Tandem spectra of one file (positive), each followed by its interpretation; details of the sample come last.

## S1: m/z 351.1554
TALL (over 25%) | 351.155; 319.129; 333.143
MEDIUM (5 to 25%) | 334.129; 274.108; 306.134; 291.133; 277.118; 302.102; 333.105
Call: Ion formula C17H23N2O6+; adduct and structure open. RT 252 s.
Annotated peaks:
- 274.108 C15H16NO4+ loss of C2H7NO2
- 306.134 C16H20NO5+ loss of CH3NO
- 319.129 C16H19N2O5+ loss of CH4O
- 334.129 C17H20NO6+ loss of NH3
- 351.155 C17H23N2O6+ precursor

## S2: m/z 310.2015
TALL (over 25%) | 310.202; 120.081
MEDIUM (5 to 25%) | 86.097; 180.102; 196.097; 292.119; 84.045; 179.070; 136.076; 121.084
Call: Ion formula C17H28NO4+; adduct and structure open. RT 258 s.
Annotated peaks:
- 84.045 C4H6NO+
- 86.097 C5H12N+
- 120.081 C8H10N+
- 136.076 C8H10NO+
- 179.070 C10H11O3+
- 180.102 C10H14NO2+
- 196.097 C10H14NO3+
- 310.202 C17H28NO4+ precursor

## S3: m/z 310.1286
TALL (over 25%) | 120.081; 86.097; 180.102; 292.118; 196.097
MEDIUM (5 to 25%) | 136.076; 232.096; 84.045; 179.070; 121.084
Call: Ion C15H20NO6+, likely [M+H]+ of C15H19NO6; structure open. RT 260 s.
Annotated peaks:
- 84.045 C4H6NO+
- 86.097 C5H12N+
- 120.081 C8H10N+
- 136.076 C8H10NO+
- 179.070 C10H11O3+
- 180.102 C10H14NO2+
- 196.097 C10H14NO3+
- 292.118 C15H18NO5+ loss of H2O

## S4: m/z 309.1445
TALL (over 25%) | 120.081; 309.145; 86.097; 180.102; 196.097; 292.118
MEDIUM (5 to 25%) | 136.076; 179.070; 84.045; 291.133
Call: Ion formula C15H21N2O5+; adduct and structure open. RT 260 s.
Annotated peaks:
- 84.045 C4H6NO+
- 86.097 C5H12N+
- 120.081 C8H10N+
- 136.076 C8H10NO+
- 179.070 C10H11O3+
- 180.102 C10H14NO2+
- 196.097 C10H14NO3+
- 292.118 C15H18NO5+ loss of NH3
- 309.145 C15H21N2O5+ precursor

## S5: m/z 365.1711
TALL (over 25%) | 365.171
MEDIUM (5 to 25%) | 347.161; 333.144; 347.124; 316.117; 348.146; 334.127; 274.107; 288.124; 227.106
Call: Ion formula C18H25N2O6+; adduct and structure open. RT 256 s.
Annotated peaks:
- 227.106 C15H15O2+
- 274.107 C15H16NO4+ loss of C3H9NO2
- 288.124 C16H18NO4+ loss of C2H7NO2
- 347.161 C18H23N2O5+ loss of H2O
- 348.146 C18H22NO6+ loss of NH3
- 365.171 C18H25N2O6+ precursor

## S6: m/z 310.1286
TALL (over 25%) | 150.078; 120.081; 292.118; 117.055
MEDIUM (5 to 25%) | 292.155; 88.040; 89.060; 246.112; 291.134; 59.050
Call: Ion C15H20NO6+, likely [M+H]+ of C15H19NO6; structure open. RT 246 s.
Annotated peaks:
- 59.050 C3H7O+
- 88.040 C3H6NO2+
- 89.060 C4H9O2+
- 117.055 C5H9O3+
- 120.081 C8H10N+
- 150.078 C5H12NO4+
- 292.118 C15H18NO5+ loss of H2O

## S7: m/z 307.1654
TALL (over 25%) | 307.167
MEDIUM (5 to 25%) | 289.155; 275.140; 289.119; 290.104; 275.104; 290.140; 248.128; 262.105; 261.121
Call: Ion formula C16H23N2O4+; adduct and structure open. RT 249 s.
Annotated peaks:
- 248.128 C14H18NO3+ loss of C2H5NO
- 275.140 C15H19N2O3+ loss of CH4O
- 289.155 C16H21N2O3+ loss of H2O
- 290.140 C16H20NO4+ loss of NH3
- 307.167 C16H23N2O4+ precursor

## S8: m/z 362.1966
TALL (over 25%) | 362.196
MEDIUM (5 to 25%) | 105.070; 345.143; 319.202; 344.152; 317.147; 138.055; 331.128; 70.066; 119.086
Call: Ion formula C20H28NO5+; adduct and structure open. RT 251 s.
Annotated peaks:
- 105.070 C8H9+
- 119.086 C9H11+
- 362.196 C20H28NO5+ precursor

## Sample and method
Source given for the study: environmental samples
Material: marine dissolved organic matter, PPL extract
Method: laboratory 12
Extract: PPL solid-phase extraction
Data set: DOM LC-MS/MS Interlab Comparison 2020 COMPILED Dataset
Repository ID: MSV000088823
